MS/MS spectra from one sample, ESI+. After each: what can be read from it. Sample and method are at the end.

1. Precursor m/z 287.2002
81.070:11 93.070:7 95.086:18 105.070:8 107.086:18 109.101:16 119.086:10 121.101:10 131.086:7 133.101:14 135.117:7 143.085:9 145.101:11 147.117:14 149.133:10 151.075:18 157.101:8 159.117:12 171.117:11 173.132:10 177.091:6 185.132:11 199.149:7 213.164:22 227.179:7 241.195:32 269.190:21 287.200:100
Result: Ion formula C19H27O2+; adduct and structure open. Confidence 1.00. RT 4.6 min.
Peak assignments: m/z 81.070 C6H9+ | m/z 93.070 C7H9+ | m/z 95.086 C7H11+ | m/z 105.070 C8H9+ | m/z 107.086 C8H11+ | m/z 109.101 C8H13+ | m/z 119.086 C9H11+ | m/z 121.101 C9H13+ | m/z 131.086 C10H11+ | m/z 133.101 C10H13+ | m/z 135.117 C10H15+ | m/z 143.085 C11H11+ | m/z 145.101 C11H13+ | m/z 147.117 C11H15+ | m/z 149.133 C11H17+ | m/z 151.075 C9H11O2+ | m/z 157.101 C12H13+ | m/z 159.117 C12H15+ | m/z 171.117 C13H15+ | m/z 173.132 C13H17+ | m/z 177.091 C11H13O2+ | m/z 185.132 C14H17+ | m/z 199.149 C15H19+ | m/z 213.164 C16H21+ | m/z 227.179 C17H23+ | m/z 241.195 C18H25+ | m/z 269.190 C19H25O+ | m/z 287.200 C19H27O2+ precursor

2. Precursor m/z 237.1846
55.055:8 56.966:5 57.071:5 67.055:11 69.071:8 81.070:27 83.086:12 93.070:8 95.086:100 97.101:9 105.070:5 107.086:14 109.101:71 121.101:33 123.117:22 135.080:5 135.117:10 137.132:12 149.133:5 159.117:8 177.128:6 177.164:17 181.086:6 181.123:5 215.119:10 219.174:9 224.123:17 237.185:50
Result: Ion C15H25O2+, likely [M+H]+ of C15H24O2; structure open. Confidence 0.74. RT 4.7 min.
Peak assignments: m/z 55.055 C4H7+ | m/z 57.071 C4H9+ | m/z 67.055 C5H7+ | m/z 69.071 C5H9+ | m/z 81.070 C6H9+ | m/z 83.086 C6H11+ | m/z 93.070 C7H9+ | m/z 95.086 C7H11+ | m/z 97.101 C7H13+ | m/z 105.070 C8H9+ | m/z 107.086 C8H11+ | m/z 109.101 C8H13+ | m/z 121.101 C9H13+ | m/z 123.117 C9H15+ | m/z 135.080 C9H11O+ | m/z 135.117 C10H15+ | m/z 137.132 C10H17+ | m/z 149.133 C11H17+ | m/z 159.117 C12H15+ | m/z 177.128 C12H17O+ | m/z 177.164 C13H21+ | m/z 181.123 C11H17O2+ | m/z 219.174 C15H23O+ | m/z 237.185 C15H25O2+ precursor
Chance of each structure for C15H24O2 [M+H]+: 10% farnesoic acid, CC(C)=CCCC(C)=CCCC(C)=CC(=O)O | 3% CC1=C(CC2CC(=O)OC2C)C(C)(C)CCC1 | 3% 3,5,6,10-tetramethylundeca-2,4,9-trienoic acid, CC(C)=CCCC(C)C(C)=CC(C)=CC(=O)O | 84% none of these

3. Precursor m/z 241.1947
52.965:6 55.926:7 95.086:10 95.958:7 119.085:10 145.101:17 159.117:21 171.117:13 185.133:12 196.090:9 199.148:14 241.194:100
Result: Ion formula C18H25+; adduct and structure open. Confidence 0.90. RT 4.7 min.
Peak assignments: m/z 95.086 C7H11+ | m/z 119.085 C9H11+ | m/z 145.101 C11H13+ | m/z 159.117 C12H15+ | m/z 171.117 C13H15+ | m/z 185.133 C14H17+ | m/z 199.148 C15H19+ | m/z 241.194 C18H25+ precursor
Chance of each structure for C18H26O [M+H-H2O]+: 26% CC1=CCC2C(C)(CCC3C(C)=CCCC32C)C1=O | 5% CC12CCC3C4CCCC=C4CCC3C1CCC2=O | 4% CC1=CC2=C(CC1)CCC1C(C)(C=O)CCCC21C | 4% Cc1cccc2c1CCC1C2(C)CCC(O)C1(C)C | 61% none of these

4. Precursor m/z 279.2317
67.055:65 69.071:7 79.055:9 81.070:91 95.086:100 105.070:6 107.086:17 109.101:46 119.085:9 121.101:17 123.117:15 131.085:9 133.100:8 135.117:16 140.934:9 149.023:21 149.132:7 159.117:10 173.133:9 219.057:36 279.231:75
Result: Ion formula C18H31O2+; adduct and structure open. Class: Fatty Acyls. Confidence 1.00. RT 4.8 min.
Peak assignments: m/z 67.055 C5H7+ | m/z 69.071 C5H9+ | m/z 79.055 C6H7+ | m/z 81.070 C6H9+ | m/z 95.086 C7H11+ | m/z 105.070 C8H9+ | m/z 107.086 C8H11+ | m/z 109.101 C8H13+ | m/z 119.085 C9H11+ | m/z 121.101 C9H13+ | m/z 123.117 C9H15+ | m/z 131.085 C10H11+ | m/z 135.117 C10H15+ | m/z 279.231 C18H31O2+ precursor

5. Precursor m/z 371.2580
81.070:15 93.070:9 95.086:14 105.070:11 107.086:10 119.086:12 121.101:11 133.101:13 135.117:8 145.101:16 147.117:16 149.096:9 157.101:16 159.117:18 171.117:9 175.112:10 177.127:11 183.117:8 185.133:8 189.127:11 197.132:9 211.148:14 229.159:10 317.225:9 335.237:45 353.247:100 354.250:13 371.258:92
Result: Ion formula C24H35O3+; adduct and structure open. Confidence 1.00. RT 4.8 min.
Peak assignments: m/z 81.070 C6H9+ | m/z 93.070 C7H9+ | m/z 95.086 C7H11+ | m/z 105.070 C8H9+ | m/z 107.086 C8H11+ | m/z 119.086 C9H11+ | m/z 121.101 C9H13+ | m/z 133.101 C10H13+ | m/z 135.117 C10H15+ | m/z 145.101 C11H13+ | m/z 147.117 C11H15+ | m/z 149.096 C10H13O+ | m/z 157.101 C12H13+ | m/z 159.117 C12H15+ | m/z 171.117 C13H15+ | m/z 175.112 C12H15O+ | m/z 177.127 C12H17O+ | m/z 183.117 C14H15+ | m/z 185.133 C14H17+ | m/z 189.127 C13H17O+ | m/z 197.132 C15H17+ | m/z 211.148 C16H19+ | m/z 229.159 C16H21O+ | m/z 335.237 C24H31O+ | m/z 353.247 C24H33O2+ | m/z 371.258 C24H35O3+ precursor

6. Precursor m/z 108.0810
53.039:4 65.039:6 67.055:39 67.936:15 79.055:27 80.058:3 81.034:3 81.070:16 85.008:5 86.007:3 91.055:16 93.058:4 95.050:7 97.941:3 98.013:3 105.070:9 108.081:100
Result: Ion formula C7H10N+; adduct and structure open. Confidence 1.00. RT 4.9 min.
Peak assignments: m/z 53.039 C4H5+ | m/z 65.039 C5H5+ | m/z 67.055 C5H7+ | m/z 79.055 C6H7+ | m/z 81.070 C6H9+ | m/z 91.055 C7H7+ | m/z 108.081 C7H10N+ precursor

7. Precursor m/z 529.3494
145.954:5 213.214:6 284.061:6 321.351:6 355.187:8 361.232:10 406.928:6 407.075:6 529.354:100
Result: Unknown. RT 5.0 min.

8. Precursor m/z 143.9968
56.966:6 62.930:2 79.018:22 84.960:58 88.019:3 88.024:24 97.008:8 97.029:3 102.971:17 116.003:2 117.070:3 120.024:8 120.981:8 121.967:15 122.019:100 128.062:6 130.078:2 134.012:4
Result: Not annotated. RT 5.0 min.

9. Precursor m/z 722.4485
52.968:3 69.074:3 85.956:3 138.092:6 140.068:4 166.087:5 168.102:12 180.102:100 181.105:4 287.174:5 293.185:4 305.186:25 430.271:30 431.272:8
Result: Unknown. RT 5.0 min.

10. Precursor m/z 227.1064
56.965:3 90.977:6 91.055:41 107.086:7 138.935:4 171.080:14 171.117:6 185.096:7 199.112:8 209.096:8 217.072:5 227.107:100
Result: Ion formula C15H15O2+; adduct and structure open. Confidence 1.00. RT 5.1 min.
Peak assignments: m/z 91.055 C7H7+ | m/z 107.086 C8H11+ | m/z 171.080 C12H11O+ | m/z 171.117 C13H15+ | m/z 185.096 C13H13O+ | m/z 199.112 C14H15O+ | m/z 209.096 C15H13O+ | m/z 227.107 C15H15O2+ precursor

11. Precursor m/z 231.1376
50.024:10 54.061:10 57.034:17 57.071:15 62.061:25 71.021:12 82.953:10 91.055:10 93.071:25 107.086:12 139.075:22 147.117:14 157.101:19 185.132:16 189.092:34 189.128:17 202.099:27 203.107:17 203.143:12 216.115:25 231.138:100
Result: Ion formula C15H19O2+; adduct and structure open. Confidence 1.00. RT 5.1 min.
Peak assignments: m/z 57.034 C3H5O+ | m/z 57.071 C4H9+ | m/z 91.055 C7H7+ | m/z 93.071 C7H9+ | m/z 107.086 C8H11+ | m/z 139.075 C8H11O2+ | m/z 147.117 C11H15+ | m/z 157.101 C12H13+ | m/z 185.132 C14H17+ | m/z 189.092 C12H13O2+ | m/z 189.128 C13H17O+ | m/z 202.099 C13H14O2+• | m/z 203.107 C13H15O2+ | m/z 203.143 C14H19O+ | m/z 216.115 C14H16O2+• | m/z 231.138 C15H19O2+ precursor

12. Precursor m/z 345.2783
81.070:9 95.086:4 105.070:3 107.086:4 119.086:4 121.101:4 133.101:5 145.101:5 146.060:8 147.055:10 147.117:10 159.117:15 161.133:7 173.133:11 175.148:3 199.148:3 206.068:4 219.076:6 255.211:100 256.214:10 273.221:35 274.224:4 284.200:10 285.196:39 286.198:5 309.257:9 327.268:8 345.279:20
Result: Ion formula C23H37O2+; adduct and structure open. Class: Steroids and steroid derivatives. Confidence 0.99. RT 5.1 min.
Peak assignments: m/z 81.070 C6H9+ | m/z 133.101 C10H13+ | m/z 145.101 C11H13+ | m/z 147.117 C11H15+ | m/z 159.117 C12H15+ | m/z 161.133 C12H17+ | m/z 173.133 C13H17+ | m/z 255.211 C19H27+ | m/z 273.221 C19H29O+ | m/z 309.257 C23H33+ | m/z 327.268 C23H35O+ | m/z 345.279 C23H37O2+ precursor
Chance of each structure for C23H36O2 [M+H]+: 19% CC(=O)C(C)C1CCC2C3CC=C4CC(O)CCC4(C)C3CCC12C | 81% none of these

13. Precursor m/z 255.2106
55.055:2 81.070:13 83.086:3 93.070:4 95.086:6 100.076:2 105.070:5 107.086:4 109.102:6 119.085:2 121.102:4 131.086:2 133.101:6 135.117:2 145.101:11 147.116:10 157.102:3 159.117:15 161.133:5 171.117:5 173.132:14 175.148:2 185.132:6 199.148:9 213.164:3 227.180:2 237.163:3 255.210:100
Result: Ion formula C19H27+; adduct and structure open. Class: Steroids and steroid derivatives. Confidence 1.00. RT 5.1 min.
Peak assignments: m/z 55.055 C4H7+ | m/z 81.070 C6H9+ | m/z 83.086 C6H11+ | m/z 93.070 C7H9+ | m/z 95.086 C7H11+ | m/z 105.070 C8H9+ | m/z 107.086 C8H11+ | m/z 109.102 C8H13+ | m/z 119.085 C9H11+ | m/z 121.102 C9H13+ | m/z 131.086 C10H11+ | m/z 133.101 C10H13+ | m/z 135.117 C10H15+ | m/z 145.101 C11H13+ | m/z 147.116 C11H15+ | m/z 157.102 C12H13+ | m/z 159.117 C12H15+ | m/z 161.133 C12H17+ | m/z 171.117 C13H15+ | m/z 173.132 C13H17+ | m/z 175.148 C13H19+ | m/z 185.132 C14H17+ | m/z 199.148 C15H19+ | m/z 213.164 C16H21+ | m/z 227.180 C17H23+ | m/z 255.210 C19H27+ precursor

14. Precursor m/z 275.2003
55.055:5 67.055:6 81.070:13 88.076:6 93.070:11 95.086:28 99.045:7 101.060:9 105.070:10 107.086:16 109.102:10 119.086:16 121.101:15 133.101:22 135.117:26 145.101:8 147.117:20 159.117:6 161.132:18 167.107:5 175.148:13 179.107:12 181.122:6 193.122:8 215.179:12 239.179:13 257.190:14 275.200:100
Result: Level 4: C18H27O2+. RT 5.1 min.
Peak assignments: m/z 55.055 C4H7+ | m/z 67.055 C5H7+ | m/z 81.070 C6H9+ | m/z 93.070 C7H9+ | m/z 95.086 C7H11+ | m/z 99.045 C5H7O2+ | m/z 101.060 C5H9O2+ | m/z 105.070 C8H9+ | m/z 107.086 C8H11+ | m/z 109.102 C8H13+ | m/z 119.086 C9H11+ | m/z 121.101 C9H13+ | m/z 133.101 C10H13+ | m/z 135.117 C10H15+ | m/z 145.101 C11H13+ | m/z 147.117 C11H15+ | m/z 159.117 C12H15+ | m/z 161.132 C12H17+ | m/z 167.107 C10H15O2+ | m/z 175.148 C13H19+ | m/z 179.107 C11H15O2+ | m/z 181.122 C11H17O2+ | m/z 193.122 C12H17O2+ | m/z 215.179 C16H23+ | m/z 239.179 C18H23+ | m/z 257.190 C18H25O+ | m/z 275.200 C18H27O2+ precursor

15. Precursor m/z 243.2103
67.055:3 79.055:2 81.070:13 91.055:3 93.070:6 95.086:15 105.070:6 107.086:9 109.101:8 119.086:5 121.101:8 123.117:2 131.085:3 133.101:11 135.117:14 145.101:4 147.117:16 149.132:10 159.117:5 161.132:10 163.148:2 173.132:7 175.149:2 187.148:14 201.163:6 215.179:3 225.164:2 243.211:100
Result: Ion formula C18H27+; adduct and structure open. Confidence 1.00. RT 5.1 min.
Peak assignments: m/z 67.055 C5H7+ | m/z 79.055 C6H7+ | m/z 81.070 C6H9+ | m/z 91.055 C7H7+ | m/z 93.070 C7H9+ | m/z 95.086 C7H11+ | m/z 105.070 C8H9+ | m/z 107.086 C8H11+ | m/z 109.101 C8H13+ | m/z 119.086 C9H11+ | m/z 121.101 C9H13+ | m/z 123.117 C9H15+ | m/z 131.085 C10H11+ | m/z 133.101 C10H13+ | m/z 135.117 C10H15+ | m/z 145.101 C11H13+ | m/z 147.117 C11H15+ | m/z 149.132 C11H17+ | m/z 159.117 C12H15+ | m/z 161.132 C12H17+ | m/z 163.148 C12H19+ | m/z 173.132 C13H17+ | m/z 175.149 C13H19+ | m/z 187.148 C14H19+ | m/z 201.163 C15H21+ | m/z 215.179 C16H23+ | m/z 243.211 C18H27+ precursor

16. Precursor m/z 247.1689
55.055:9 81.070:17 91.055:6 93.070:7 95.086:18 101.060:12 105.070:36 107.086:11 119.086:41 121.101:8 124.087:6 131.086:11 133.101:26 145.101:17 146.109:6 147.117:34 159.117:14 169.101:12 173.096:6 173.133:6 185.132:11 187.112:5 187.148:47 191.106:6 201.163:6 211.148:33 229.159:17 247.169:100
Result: Ion formula C16H23O2+; adduct and structure open. Confidence 1.00. RT 5.1 min.
Peak assignments: m/z 55.055 C4H7+ | m/z 81.070 C6H9+ | m/z 91.055 C7H7+ | m/z 93.070 C7H9+ | m/z 95.086 C7H11+ | m/z 101.060 C5H9O2+ | m/z 105.070 C8H9+ | m/z 107.086 C8H11+ | m/z 119.086 C9H11+ | m/z 121.101 C9H13+ | m/z 131.086 C10H11+ | m/z 133.101 C10H13+ | m/z 145.101 C11H13+ | m/z 146.109 C11H14+• | m/z 147.117 C11H15+ | m/z 159.117 C12H15+ | m/z 169.101 C13H13+ | m/z 173.096 C12H13O+ | m/z 173.133 C13H17+ | m/z 185.132 C14H17+ | m/z 187.112 C13H15O+ | m/z 187.148 C14H19+ | m/z 191.106 C12H15O2+ | m/z 201.163 C15H21+ | m/z 211.148 C16H19+ | m/z 229.159 C16H21O+ | m/z 247.169 C16H23O2+ precursor

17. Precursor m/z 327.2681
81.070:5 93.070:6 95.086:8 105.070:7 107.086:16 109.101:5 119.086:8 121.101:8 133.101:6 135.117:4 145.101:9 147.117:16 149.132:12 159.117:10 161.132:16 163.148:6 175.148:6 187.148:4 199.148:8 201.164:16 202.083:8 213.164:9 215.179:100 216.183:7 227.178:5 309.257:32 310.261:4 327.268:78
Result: Ion formula C23H35O+; adduct and structure open. Class: Steroids and steroid derivatives. Confidence 0.96. RT 5.1 min.
Peak assignments: m/z 81.070 C6H9+ | m/z 93.070 C7H9+ | m/z 95.086 C7H11+ | m/z 105.070 C8H9+ | m/z 107.086 C8H11+ | m/z 109.101 C8H13+ | m/z 119.086 C9H11+ | m/z 121.101 C9H13+ | m/z 133.101 C10H13+ | m/z 145.101 C11H13+ | m/z 147.117 C11H15+ | m/z 149.132 C11H17+ | m/z 159.117 C12H15+ | m/z 161.132 C12H17+ | m/z 163.148 C12H19+ | m/z 175.148 C13H19+ | m/z 199.148 C15H19+ | m/z 201.164 C15H21+ | m/z 213.164 C16H21+ | m/z 215.179 C16H23+ | m/z 309.257 C23H33+ | m/z 327.268 C23H35O+ precursor

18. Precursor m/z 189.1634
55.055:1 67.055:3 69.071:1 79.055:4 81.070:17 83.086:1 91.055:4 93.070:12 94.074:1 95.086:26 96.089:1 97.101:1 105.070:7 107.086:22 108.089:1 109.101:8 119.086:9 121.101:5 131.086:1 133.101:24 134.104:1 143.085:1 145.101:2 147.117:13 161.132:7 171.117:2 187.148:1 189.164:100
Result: Ion formula C14H21+; adduct and structure open. Confidence 1.00. RT 5.1 min.
Peak assignments: m/z 67.055 C5H7+ | m/z 69.071 C5H9+ | m/z 79.055 C6H7+ | m/z 81.070 C6H9+ | m/z 91.055 C7H7+ | m/z 93.070 C7H9+ | m/z 95.086 C7H11+ | m/z 105.070 C8H9+ | m/z 107.086 C8H11+ | m/z 109.101 C8H13+ | m/z 119.086 C9H11+ | m/z 121.101 C9H13+ | m/z 133.101 C10H13+ | m/z 145.101 C11H13+ | m/z 147.117 C11H15+ | m/z 161.132 C12H17+ | m/z 189.164 C14H21+ precursor

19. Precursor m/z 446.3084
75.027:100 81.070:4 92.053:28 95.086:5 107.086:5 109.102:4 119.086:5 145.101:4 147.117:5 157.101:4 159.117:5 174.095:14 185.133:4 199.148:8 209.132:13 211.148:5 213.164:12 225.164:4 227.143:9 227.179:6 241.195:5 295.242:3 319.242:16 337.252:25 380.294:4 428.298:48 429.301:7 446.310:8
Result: Best ion formula, uncertain: C27H44NO2S+. Confidence 0.72. RT 5.1 min.
Peak assignments: m/z 75.027 C3H7S+ | m/z 81.070 C6H9+ | m/z 92.053 C3H10NS+ | m/z 95.086 C7H11+ | m/z 107.086 C8H11+ | m/z 109.102 C8H13+ | m/z 119.086 C9H11+ | m/z 147.117 C11H15+ | m/z 157.101 C12H13+ | m/z 159.117 C12H15+ | m/z 174.095 C8H16NOS+ | m/z 185.133 C14H17+ | m/z 199.148 C15H19+ | m/z 209.132 C16H17+ | m/z 211.148 C16H19+ | m/z 213.164 C16H21+ | m/z 227.143 C16H19O+ | m/z 241.195 C18H25+ | m/z 319.242 C24H31+ | m/z 337.252 C24H33O+ | m/z 428.298 C27H42NOS+ | m/z 446.310 C27H44NO2S+ precursor
Chance of each structure: 17% CSCCNC(=O)CCC(C)C1CCC2C3C(O)C(O)C4CC(O)CCC4(C)C3CCC12C as [M+H-2H2O]+ | 6% CSCCNC(=O)CCC(C)C1CCC2C3C(O)CC4CC(=O)CCC4(C)C3CCC12C as [M+H-H2O]+ (in silico) | 77% none of these

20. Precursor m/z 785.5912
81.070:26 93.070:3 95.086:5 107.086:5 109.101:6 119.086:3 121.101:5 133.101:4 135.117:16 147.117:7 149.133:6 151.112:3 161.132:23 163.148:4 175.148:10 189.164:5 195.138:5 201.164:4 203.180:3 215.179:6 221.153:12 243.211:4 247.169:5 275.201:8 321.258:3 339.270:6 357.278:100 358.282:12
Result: Ion formula C48H81O8+; adduct and structure open. Class: Steroids and steroid derivatives. Confidence 1.00. RT 5.1 min.
Peak assignments: m/z 81.070 C6H9+ | m/z 95.086 C7H11+ | m/z 107.086 C8H11+ | m/z 109.101 C8H13+ | m/z 121.101 C9H13+ | m/z 133.101 C10H13+ | m/z 135.117 C10H15+ | m/z 147.117 C11H15+ | m/z 149.133 C11H17+ | m/z 161.132 C12H17+ | m/z 175.148 C13H19+ | m/z 189.164 C14H21+ | m/z 195.138 C12H19O2+ | m/z 201.164 C15H21+ | m/z 215.179 C16H23+ | m/z 221.153 C14H21O2+ | m/z 247.169 C16H23O2+ | m/z 275.201 C18H27O2+ | m/z 339.270 C24H35O+ | m/z 357.278 C24H37O2+
Chance of each structure for C24H40O4 [2M+H]+: 30% Hyodeoxycholic acid, CC(CCC(=O)O)C1CCC2C3CC(O)C4CC(O)CCC4(C)C3CCC12C | 12% ChenoDeoxyCholic acid, CC(CCC(=O)O)C1CCC2C3C(O)CC4CC(O)CCC4(C)C3CCC12C | 4% CC(CCC(=O)O)C1CCC2C3CCC4CC(O)CCC4(C)C3C(O)CC12C | 54% none of these

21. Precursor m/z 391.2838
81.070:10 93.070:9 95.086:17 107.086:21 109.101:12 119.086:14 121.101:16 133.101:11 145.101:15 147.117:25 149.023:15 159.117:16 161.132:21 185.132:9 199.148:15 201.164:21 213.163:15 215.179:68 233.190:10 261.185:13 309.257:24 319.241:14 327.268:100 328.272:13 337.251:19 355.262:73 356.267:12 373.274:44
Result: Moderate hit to 12-Ketolithocholic acid, CC(CCC(=O)O)C1CCC2C3CCC4CC(O)CCC4(C)C3CC(=O)C12C; C24H38O4 as [M+H]+. The formula is firmer than the structure. RT 5.1 min.
Peak assignments: m/z 95.086 C7H11+ | m/z 107.086 C8H11+ | m/z 109.101 C8H13+ | m/z 119.086 C9H11+ | m/z 121.101 C9H13+ | m/z 133.101 C10H13+ | m/z 145.101 C11H13+ | m/z 147.117 C11H15+ | m/z 159.117 C12H15+ | m/z 161.132 C12H17+ | m/z 185.132 C14H17+ | m/z 199.148 C15H19+ | m/z 201.164 C15H21+ | m/z 213.163 C16H21+ | m/z 215.179 C16H23+ | m/z 261.185 C17H25O2+ | m/z 319.241 C24H31+ | m/z 327.268 C23H35O+ | m/z 355.262 C24H35O2+ | m/z 373.274 C24H37O3+

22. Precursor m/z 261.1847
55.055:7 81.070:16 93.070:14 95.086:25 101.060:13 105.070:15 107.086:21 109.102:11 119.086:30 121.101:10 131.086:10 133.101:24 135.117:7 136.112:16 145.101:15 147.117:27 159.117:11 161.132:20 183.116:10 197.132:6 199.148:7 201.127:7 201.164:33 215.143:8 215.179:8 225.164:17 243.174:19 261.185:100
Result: Ion formula C17H25O2+; adduct and structure open. Confidence 1.00. RT 5.2 min.
Peak assignments: m/z 55.055 C4H7+ | m/z 81.070 C6H9+ | m/z 93.070 C7H9+ | m/z 95.086 C7H11+ | m/z 101.060 C5H9O2+ | m/z 105.070 C8H9+ | m/z 107.086 C8H11+ | m/z 109.102 C8H13+ | m/z 119.086 C9H11+ | m/z 121.101 C9H13+ | m/z 131.086 C10H11+ | m/z 133.101 C10H13+ | m/z 135.117 C10H15+ | m/z 145.101 C11H13+ | m/z 147.117 C11H15+ | m/z 159.117 C12H15+ | m/z 161.132 C12H17+ | m/z 183.116 C14H15+ | m/z 197.132 C15H17+ | m/z 199.148 C15H19+ | m/z 201.127 C14H17O+ | m/z 201.164 C15H21+ | m/z 215.143 C15H19O+ | m/z 225.164 C17H21+ | m/z 243.174 C17H23O+ | m/z 261.185 C17H25O2+ precursor

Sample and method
Source: Rattus norvegicus
Acquired on: Q Exactive
Study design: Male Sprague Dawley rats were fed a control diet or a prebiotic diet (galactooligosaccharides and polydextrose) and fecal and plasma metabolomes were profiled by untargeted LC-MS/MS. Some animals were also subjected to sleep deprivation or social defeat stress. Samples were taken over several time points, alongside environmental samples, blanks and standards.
Material: feces
Strain: Sprague Dawley
Time: time point 2
Method: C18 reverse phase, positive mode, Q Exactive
Extract: methanol-water methanol-water (1:1)
Treatment: prebiotic diet (GOS and polydextrose)
Latitude and longitude as deposited: 42.06 N, 87.67 W
Title: ONR Primary - Stool and Plasma
Tags: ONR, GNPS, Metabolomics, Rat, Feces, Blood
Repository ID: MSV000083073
